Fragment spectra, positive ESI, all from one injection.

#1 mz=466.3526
143.086 0.234 [C11H11+]
145.101 0.308 [C11H13+]
169.101 0.201 [C13H13+]
251.179 0.197 [C19H23+]
287.201 0.221
313.216 0.204
377.284 0.276 [C27H37O+ (H11NO4 lost)]
395.294 1.000 [C27H39O2+ (H9NO3 lost)]
396.298 0.358
413.305 0.521 [C27H41O3+ (2 H2O + NH3 lost)]
Call: Ion C27H48NO5+, likely [M+NH4]+ of C27H44O5; structure open. (p = 0.97). Retention time: 4.7 min.
Structure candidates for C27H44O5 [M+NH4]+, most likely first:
- 3alpha,12alpha-Dihydroxy-7-oxo-5beta-cholestan-26-oic acid, CC(CCCC(C)C1CCC2C3C(=O)CC4CC(O)CCC4(C)C3CC(O)C12C)C(=O)O, p=0.15
- CC1(C)CCC(C(C)(O)C2CCC3(O)C4=CCC5CC(O)C(O)CC5(C)C4CCC23C)O1, p=0.04
- none of these, p=0.81

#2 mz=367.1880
57.070 0.023
134.984 0.081 [C3H4O4P+]
152.995 0.216 [C3H6O5P+]
162.979 0.172 [C4H4O5P+]
180.990 1.000 [C4H6O6P+]
181.993 0.046
199.001 0.033
211.095 0.015
237.052 0.088 [C8H14O6P+]
255.063 0.039
Call: Ion C16H32O7P+, likely [M+H]+ of C16H31O7P; structure open. Class: Organic phosphonic acids and derivatives. (p = 0.94). Retention time: 4.8 min.
Structure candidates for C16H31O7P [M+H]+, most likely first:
- CCCCOC(=O)CC(C(=O)O)P(=O)(OCCCC)OCCCC (in silico), p=0.07
- CCCCOC(=O)CC(C(=O)OCCCC)P(=O)(OCC)OCC (in silico), p=0.05
- none of these, p=0.88

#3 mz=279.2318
57.070 0.562 [C4H9+]
67.055 0.551 [C5H7+]
81.070 1.000 [C6H9+]
93.070 0.395 [C7H9+]
95.086 0.823 [C7H11+]
107.086 0.450 [C8H11+]
109.101 0.417 [C8H13+]
121.101 0.321 [C9H13+]
135.081 0.439 [C9H11O+]
279.232 0.708 [C18H31O2+ precursor]
Call: The ion is C18H31O2+. (p = 1.00). Retention time: 4.8 min.

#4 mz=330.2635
67.055 0.823 [C5H7+]
81.070 1.000 [C6H9+]
93.070 0.497 [C7H9+]
95.086 0.773 [C7H11+]
109.101 0.796 [C8H13+]
149.060 0.504 [C9H9O2+]
155.107 0.410 [C9H15O2+]
277.216 0.556 [C18H29O2+ (2 H2O + NH3 lost)]
279.232 0.719
295.227 0.403 [C18H31O3+ (H2O + NH3 lost)]
Call: Ion C18H36NO4+, likely [M+NH4]+ of C18H32O4; structure open. (p = 0.97). Retention time: 4.8 min.

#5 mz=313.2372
67.055 0.515 [C5H7+]
81.070 0.836 [C6H9+]
95.086 0.809 [C7H11+]
97.101 0.464 [C7H13+]
109.101 0.550 [C8H13+]
125.096 0.486 [C8H13O+]
149.060 0.560
277.216 0.981 [C18H29O2+ (2 H2O lost)]
279.232 0.704
295.227 1.000 [C18H31O3+ (H2O lost)]
Call: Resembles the [M+H]+ spectrum of FA 18:2;O (m/z 297.2424); the precursor differs by +O. (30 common, 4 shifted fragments) Likely C18H32O4, observed as [M+H]+. Treat the relationship as a lead only. Retention time: 4.8 min.

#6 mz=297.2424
57.070 0.406 [C4H9+]
67.055 0.593 [C5H7+]
69.070 0.387 [C5H9+]
81.070 1.000 [C6H9+]
93.070 0.428 [C7H9+]
95.086 0.879 [C7H11+]
107.086 0.395 [C8H11+]
109.101 0.644 [C8H13+]
121.101 0.461 [C9H13+]
279.232 0.892 [C18H31O2+ (H2O lost)]
Call: The ion is C18H33O3+. (p = 1.00). Retention time: 4.8 min.

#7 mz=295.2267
67.055 0.761 [C5H7+]
81.070 1.000 [C6H9+]
93.070 0.571 [C7H9+]
95.086 0.832 [C7H11+]
107.086 0.548 [C8H11+]
109.101 0.486 [C8H13+]
121.101 0.441 [C9H13+]
135.117 0.438 [C10H15+]
277.216 0.610 [C18H29O2+ (H2O lost)]
279.232 0.443
Call: The ion is C18H31O3+. (p = 1.00). Retention time: 4.8 min.

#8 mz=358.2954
81.070 0.735 [C6H9+]
95.086 1.000 [C7H11+]
105.034 0.625 [C7H5O+]
109.101 0.787 [C8H13+]
121.029 0.651 [C7H5O2+]
125.096 0.524 [C8H13O+]
135.117 0.603 [C10H15+]
163.075 0.958 [C10H11O2+]
179.070 0.991
189.112 0.653 [C9H17O4+]
Call: The ion is C20H40NO4+. (p = 0.93). Retention time: 4.9 min.

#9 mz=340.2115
71.086 0.060 [C5H11+]
93.070 0.050 [C7H9+]
139.076 0.079 [C8H11O2+]
167.107 0.054 [C10H15O2+]
221.117 0.055 [C13H17O3+]
259.169 1.000 [C17H23O2+ (CH7NO3 lost)]
260.173 0.217
287.165 0.080 [C18H23O3+ (2 H2O + NH3 lost)]
305.175 0.121 [C18H25O4+ (H2O + NH3 lost)]
323.186 0.073 [C18H27O5+ (NH3 lost)]
Call: The ion is C18H30NO5+. (p = 0.99). Retention time: 4.9 min.

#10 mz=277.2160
57.070 0.243 [C4H9+]
67.055 0.298 [C5H7+]
81.070 0.513 [C6H9+]
93.070 0.451 [C7H9+]
95.086 0.465 [C7H11+]
107.086 0.374 [C8H11+]
109.101 0.252 [C8H13+]
121.101 0.333 [C9H13+]
135.117 0.333 [C10H15+]
277.216 1.000 [C18H29O2+ precursor]
Call: The ion is C18H29O2+. (p = 1.00). Retention time: 4.9 min.

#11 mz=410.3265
81.070 0.103 [C6H9+]
95.086 0.098 [C7H11+]
135.117 0.127 [C10H15+]
149.133 0.090 [C11H17+]
161.133 0.085 [C12H17+]
195.138 0.090 [C12H19O2+]
215.179 0.130 [C16H23+]
339.268 0.131 [C24H35O+ (H9NO3 lost)]
357.279 1.000 [C24H37O2+ (2 H2O + NH3 lost)]
358.282 0.295
Call: Deoxycholic acid, C24H40O4, [M+NH4]+, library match (level 2). SMILES CC(CCC(=O)O)C1CCC2C3CCC4CC(O)CCC4(C)C3CC(O)C12C Could also be ChenoDeoxyCholic acid (CC(CCC(=O)O)C1CCC2C3C(O)CC4CC(O)CCC4(C)C3CCC12C). Retention time: 4.9 min.

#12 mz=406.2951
145.101 0.132 [C11H13+]
147.117 0.317 [C11H15+]
325.253 0.708 [C23H33O+ (CH7NO3 lost)]
326.256 0.174
335.237 0.100 [C24H31O+ (H9NO3 lost)]
353.247 0.212 [C24H33O2+ (2 H2O + NH3 lost)]
355.263 0.094
371.258 1.000 [C24H35O3+ (H2O + NH3 lost)]
372.261 0.291
389.269 0.187 [C24H37O4+ (NH3 lost)]
Call: The ion is C24H40NO4+. (p = 1.00). Retention time: 4.9 min.

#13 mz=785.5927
81.070 0.084 [C6H9+]
135.117 0.099 [C10H15+]
149.133 0.076 [C11H17+]
161.132 0.072 [C12H17+]
175.148 0.075 [C13H19+]
215.179 0.116 [C16H23+]
221.154 0.079 [C14H21O2+]
339.268 0.137 [C24H35O+]
357.279 1.000 [C24H37O2+]
358.282 0.242
Call: The ion is C48H81O8+. (p = 1.00). Retention time: 4.9 min.
Structure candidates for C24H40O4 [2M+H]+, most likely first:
- Deoxycholic acid, CC(CCC(=O)O)C1CCC2C3CCC4CC(O)CCC4(C)C3CC(O)C12C, p=0.30
- ChenoDeoxyCholic acid, CC(CCC(=O)O)C1CCC2C3C(O)CC4CC(O)CCC4(C)C3CCC12C, p=0.13
- Hyodeoxycholic acid, CC(CCC(=O)O)C1CCC2C3CC(O)C4CC(O)CCC4(C)C3CCC12C, p=0.05
- CC(CCC(=O)O)C1CCC2C3CCC4CC(O)CCC4(C)C3C(O)CC12C, p=0.04
- 1beta,3alpha-Dihydroxy-5beta-cholan-24-oic Acid, CC(CCC(=O)O)C1CCC2C3CCC4CC(O)CC(O)C4(C)C3CCC12C, p=0.03
- none of these, p=0.45

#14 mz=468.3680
107.086 0.069 [C8H11+]
145.101 0.109 [C11H13+]
159.117 0.099 [C12H15+]
213.164 0.100 [C16H21+]
227.180 0.076 [C17H23+]
255.211 0.069 [C19H27+]
397.310 1.000 [C27H41O2+ (H9NO3 lost)]
398.314 0.326
415.321 0.305 [C27H43O3+ (2 H2O + NH3 lost)]
416.324 0.101
Call: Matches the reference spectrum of trihydroxycholestanoic acid. Formula C27H46O5, ion [M+NH4]+, structure C1CC2C3C(O)CC4CC(O)CCC4(C)C3CC(O)C2(C)C1C(C)CCCC(C)C(=O)O. Retention time: 4.9 min.

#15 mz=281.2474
55.055 0.422 [C4H7+]
57.070 0.500 [C4H9+]
67.055 0.361 [C5H7+]
69.070 1.000 [C5H9+]
71.086 0.397 [C5H11+]
81.070 0.701 [C6H9+]
83.086 0.846 [C6H11+]
95.086 0.693 [C7H11+]
97.101 0.776 [C7H13+]
109.101 0.480 [C8H13+]
Call: The ion is C18H33O2+. (p = 1.00). Retention time: 5.0 min.

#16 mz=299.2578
57.070 0.460 [C4H9+]
67.055 0.420 [C5H7+]
69.070 0.769 [C5H9+]
71.086 0.424 [C5H11+]
81.070 0.883 [C6H9+]
83.086 0.727 [C6H11+]
89.060 0.745
95.086 1.000 [C7H11+]
97.101 0.774 [C7H13+]
109.101 0.626 [C8H13+]
Call: The ion is C18H35O3+. (p = 1.00). Retention time: 5.0 min.

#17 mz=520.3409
60.081 0.058 [C3H10N+]
81.070 0.013
86.097 0.228 [C5H12N+]
104.107 0.987 [C5H14NO+]
105.110 0.051
125.000 0.080 [C2H6O4P+]
184.074 1.000 [C5H15NO4P+]
185.077 0.053
502.329 0.026
520.341 0.057 [C26H51NO7P+ precursor]
Call: [M+H]+ of LPC 18:2, C26H50NO7P (rule-based lipid annotation). Retention time: 5.1 min.

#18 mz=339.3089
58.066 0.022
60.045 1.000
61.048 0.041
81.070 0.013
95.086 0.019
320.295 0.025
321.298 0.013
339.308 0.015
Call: Unknown. Retention time: 5.1 min.

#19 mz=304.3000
58.066 0.168 [C3H8N+]
90.977 0.023
91.054 0.521 [C7H7+]
92.058 0.036
212.238 0.255 [C14H30N+ (C7H8 lost)]
213.241 0.045
304.300 1.000 [C21H38N+ precursor]
Call: The ion is C21H38N+. (p = 1.00). Retention time: 5.2 min.

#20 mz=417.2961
60.045 0.092 [C2H6NO+]
106.050 0.456 [C3H8NO3+]
116.035 0.137 [C4H6NO3+]
145.061 1.000 [C5H9N2O3+]
237.222 0.158 [C16H29O+]
266.248 0.100 [C17H32NO+]
284.259 0.092 [C17H34NO2+]
312.253 0.280 [C18H34NO3+]
381.275 0.081 [C21H37N2O4+ (2 H2O lost)]
399.285 0.180 [C21H39N2O5+ (H2O lost)]
Call: Ion C21H41N2O6+, likely [M+H]+ of C21H40N2O6; structure open. Class: Carboxylic acids and derivatives. (p = 1.00). Retention time: 5.2 min.
Structure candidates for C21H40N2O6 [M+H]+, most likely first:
- CCCCCCCCCCCCCC(O)CC(=O)NCC(=O)NC(CO)C(=O)O (in silico), p=0.15
- CC(C)CCCCCCCCCCC(O)CC(=O)NCC(=O)NC(CO)C(=O)O (in silico), p=0.06
- none of these, p=0.79

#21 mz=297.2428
57.070 0.614 [C4H9+]
67.055 0.545 [C5H7+]
69.070 0.667 [C5H9+]
71.086 0.695 [C5H11+]
81.070 1.000 [C6H9+]
83.086 0.705 [C6H11+]
95.086 0.883 [C7H11+]
109.101 0.545 [C8H13+]
121.101 0.661 [C9H13+]
279.232 0.645 [C18H31O2+ (H2O lost)]
Call: The ion is C18H33O3+. (p = 1.00). Retention time: 5.2 min.

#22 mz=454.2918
57.070 0.204 [C4H9+]
62.061 0.352 [C2H8NO+]
81.070 0.299 [C6H9+]
89.060 0.353 [C4H9O2+]
95.086 0.430 [C7H11+]
109.101 0.209 [C8H13+]
140.069 0.369
313.274 1.000 [C19H37O3+]
314.278 0.231
383.331 0.296
Call: LPE 16:0, C21H44NO7P, [M+H]+; lysophosphatidylethanolamine by its class-specific fragments. Branching and the place of the chain on the backbone are not determined. Retention time: 5.2 min.

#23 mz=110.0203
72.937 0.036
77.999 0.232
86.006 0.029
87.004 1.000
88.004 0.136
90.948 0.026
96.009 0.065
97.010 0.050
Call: No confident match or formula. Retention time: 5.2 min.

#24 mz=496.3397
60.081 0.051 [C3H10N+]
86.096 0.180 [C5H12N+]
104.107 0.877 [C5H14NO+]
105.110 0.045
125.000 0.053 [C2H6O4P+]
165.091 0.042 [C10H13O2+]
184.074 1.000 [C5H15NO4P+]
185.077 0.047
478.330 0.031
496.340 0.065 [C24H51NO7P+ precursor]
Call: [M+H]+ of LPC 16:0, C24H50NO7P (rule-based lipid annotation). Retention time: 5.3 min.

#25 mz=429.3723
69.070 0.048 [C5H9+]
81.070 0.035
90.977 0.041
95.086 0.037
149.096 1.000 [C10H13O+]
150.100 0.097
175.112 0.098 [C12H15O+]
189.128 0.547 [C13H17O+]
190.131 0.078
203.143 0.104 [C14H19O+]
Call: The ion is C29H49O2+. (p = 1.00). Retention time: 5.3 min.

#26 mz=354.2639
67.055 0.039
71.086 0.042 [C5H11+]
81.070 0.064 [C6H9+]
93.070 0.033
95.085 0.036
107.086 0.039
121.101 0.036
193.123 1.000 [C12H17O2+]
194.126 0.122
291.195 0.222 [C18H27O3+ (C2H9NO lost)]
Call: Ion C20H36NO4+, likely [M+NH4]+ of C20H32O4; structure open. (p = 0.91). Retention time: 5.3 min.

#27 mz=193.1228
69.070 0.290 [C5H9+]
89.060 0.393
93.070 0.284 [C7H9+]
107.086 0.276 [C8H11+ (C4H6O2 lost)]
109.065 0.211 [C7H9O+ (C5H8O lost)]
133.102 0.198 [C10H13+ (C2H4O2 lost)]
135.044 0.187 [C8H7O2+ (C4H10 lost)]
135.117 0.449 [C10H15+ (C2H2O2 lost)]
175.148 0.331
193.123 1.000 [C12H17O2+ precursor]
Call: The ion is C12H17O2+. (p = 0.99). Retention time: 5.3 min.

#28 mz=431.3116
59.050 0.092 [C3H7O+]
60.045 0.149 [C2H6NO+]
106.050 0.498 [C3H8NO3+]
116.034 0.132 [C4H6NO3+]
145.061 1.000 [C5H9N2O3+]
163.071 0.086 [C5H11N2O4+]
280.263 0.129 [C18H34NO+]
298.274 0.185 [C18H36NO2+]
326.269 0.213 [C19H36NO3+]
413.301 0.158 [C22H41N2O5+ (H2O lost)]
Call: Ion C22H43N2O6+, likely [M+H]+ of C22H42N2O6; structure open. Class: Carboxylic acids and derivatives. (p = 0.99). Retention time: 5.4 min.
Structure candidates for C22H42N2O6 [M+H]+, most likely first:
- N-3-hydroxy-13-methyl-hexadecanoyl glycyl-serine, CC(C)CCCCCCCCCCCC(O)CC(=O)NCC(=O)NC(CO)C(=O)O, p=0.30
- CCCCCCCCCCCCCCC(O)CC(=O)NCC(=O)NC(CO)C(=O)O (in silico), p=0.03
- CCCC(C)CCCCCCCCCC(O)CC(=O)NCC(=O)NC(CO)C(=O)O, p=0.03
- none of these, p=0.64

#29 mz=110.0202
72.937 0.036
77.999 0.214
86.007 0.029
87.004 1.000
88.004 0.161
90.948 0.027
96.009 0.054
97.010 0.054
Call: No confident match or formula. Retention time: 5.4 min.

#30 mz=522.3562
60.081 0.068 [C3H10N+]
86.096 0.206 [C5H12N+]
89.060 0.045
104.107 0.993 [C5H14NO+]
105.070 0.057 [C8H9+]
105.110 0.046
125.000 0.071 [C2H6O4P+]
165.091 0.052 [C10H13O2+]
184.074 1.000 [C5H15NO4P+]
185.077 0.051
Call: [M+H]+ of LPC 18:1, C26H52NO7P (rule-based lipid annotation). Retention time: 5.4 min.

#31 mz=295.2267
71.086 0.454 [C5H11+]
81.070 0.359 [C6H9+]
93.070 0.405 [C7H9+]
95.086 0.311 [C7H11+]
99.080 0.272 [C6H11O+]
107.086 0.296 [C8H11+]
121.101 0.313 [C9H13+]
135.117 0.426 [C10H15+]
179.143 1.000 [C12H19O+]
277.216 0.385 [C18H29O2+ (H2O lost)]
Call: C18H30O3, seen as [M+H]+: FA 18:3;O. The places of the oxygens and of any double bond are not determined. Retention time: 5.5 min.

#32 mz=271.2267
57.070 0.835 [C4H9+]
69.070 1.000 [C5H9+]
81.070 0.833 [C6H9+]
85.101 0.945 [C6H13+]
95.086 0.944 [C7H11+]
97.101 0.643 [C7H13+]
109.101 0.786 [C8H13+]
113.096 0.640 [C7H13O+]
121.101 0.588 [C9H13+]
271.227 0.588 [C16H31O3+ precursor]
Call: The ion is C16H31O3+. (p = 1.00). Retention time: 5.5 min.

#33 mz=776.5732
57.070 0.477 [C4H9+]
69.070 0.056 [C5H9+]
71.086 0.333 [C5H11+]
73.065 0.098 [C4H9O+]
85.101 0.247 [C6H13+]
87.044 0.160 [C4H7O2+]
89.060 1.000 [C4H9O2+]
117.091 0.111 [C6H13O2+]
133.086 0.546 [C6H13O3+]
177.112 0.098 [C8H17O4+]
Call: Ion C38H82NO14+, likely [M+NH4]+ of C38H78O14; structure open. Class: Organooxygen compounds. (p = 0.93). Retention time: 5.6 min.
Structure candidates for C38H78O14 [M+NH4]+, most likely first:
- CCCCCCCCCCCCOCCOCCOCCOCCOCCOCCOCCOCCOCCOCCOCCOCCOCCO, p=0.47
- none of these, p=0.53

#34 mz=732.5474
57.070 0.464 [C4H9+]
71.086 0.354 [C5H11+]
73.065 0.081 [C4H9O+]
85.101 0.267 [C6H13+]
87.044 0.131 [C4H7O2+]
89.060 1.000 [C4H9O2+]
97.101 0.059 [C7H13+]
117.091 0.097 [C6H13O2+]
133.086 0.555 [C6H13O3+]
177.112 0.127 [C8H17O4+]
Call: Ion C36H78NO13+, likely [M+NH4]+ of C36H74O13; structure open. Class: Organooxygen compounds. (p = 0.92). Retention time: 5.6 min.
Structure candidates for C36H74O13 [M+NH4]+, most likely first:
- CCCCCCCCCCCCOCCOCCOCCOCCOCCOCCOCCOCCOCCOCCOCCOCCO, p=0.46
- none of these, p=0.54

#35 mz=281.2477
55.055 0.443 [C4H7+]
57.070 0.422 [C4H9+]
69.070 1.000 [C5H9+]
81.070 0.625 [C6H9+]
83.086 0.938 [C6H11+]
95.086 0.572 [C7H11+]
97.101 0.769 [C7H13+]
109.101 0.425 [C8H13+]
111.117 0.400 [C8H15+]
245.226 0.463 [C18H29+ (2 H2O lost)]
Call: The ion is C18H33O2+. (p = 1.00). Retention time: 5.6 min.

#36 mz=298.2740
57.070 0.927 [C4H9+]
69.070 0.726 [C5H9+]
71.086 0.860 [C5H11+]
81.070 1.000 [C6H9+]
83.086 0.997 [C6H11+]
89.060 0.672
95.086 0.840 [C7H11+]
97.101 0.914 [C7H13+]
109.101 0.577 [C8H13+]
123.117 0.535 [C9H15+]
Call: The ion is C18H36NO2+. Class: Fatty Acyls. (p = 1.00). Retention time: 5.6 min.

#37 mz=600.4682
57.070 0.435 [C4H9+]
71.086 0.349 [C5H11+]
73.065 0.060 [C4H9O+]
85.101 0.288 [C6H13+]
87.044 0.082 [C4H7O2+]
89.060 1.000 [C4H9O2+]
97.101 0.048 [C7H13+]
117.091 0.064 [C6H13O2+]
133.086 0.583 [C6H13O3+]
177.112 0.128 [C8H17O4+]
Call: Polidocanol, C30H62O10, [M+NH4]+, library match (level 2). SMILES CCCCCCCCCCCCOCCOCCOCCOCCOCCOCCOCCOCCOCCO Chain isomers are possible. Retention time: 5.6 min.

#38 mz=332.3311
58.066 0.239 [C3H8N+]
91.054 0.619 [C7H7+]
92.058 0.040
105.034 0.009
119.086 0.010
149.060 0.107
150.063 0.011
240.269 0.293 [C16H34N+ (C7H8 lost)]
241.272 0.048
332.331 1.000 [C23H42N+ precursor]
Call: [M]+ of C23H42N: Benzyl-dimethyl-tetradecylammonium, CCCCCCCCCCCCCC[N+](C)(C)Cc1ccccc1, or an isomer much like it. Class: Benzene and substituted derivatives. (p = 0.96). Retention time: 5.7 min.
Structure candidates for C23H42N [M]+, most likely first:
- Benzyl-dimethyl-tetradecylammonium, CCCCCCCCCCCCCC[N+](C)(C)Cc1ccccc1, p=0.96
- none of these, p=0.04

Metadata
Organism or sample type: Homo sapiens
Instrument: Q Exactive
Study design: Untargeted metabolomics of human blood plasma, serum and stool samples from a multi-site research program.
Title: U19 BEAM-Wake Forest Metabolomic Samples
Tags: Serum, Plasma, Fecal
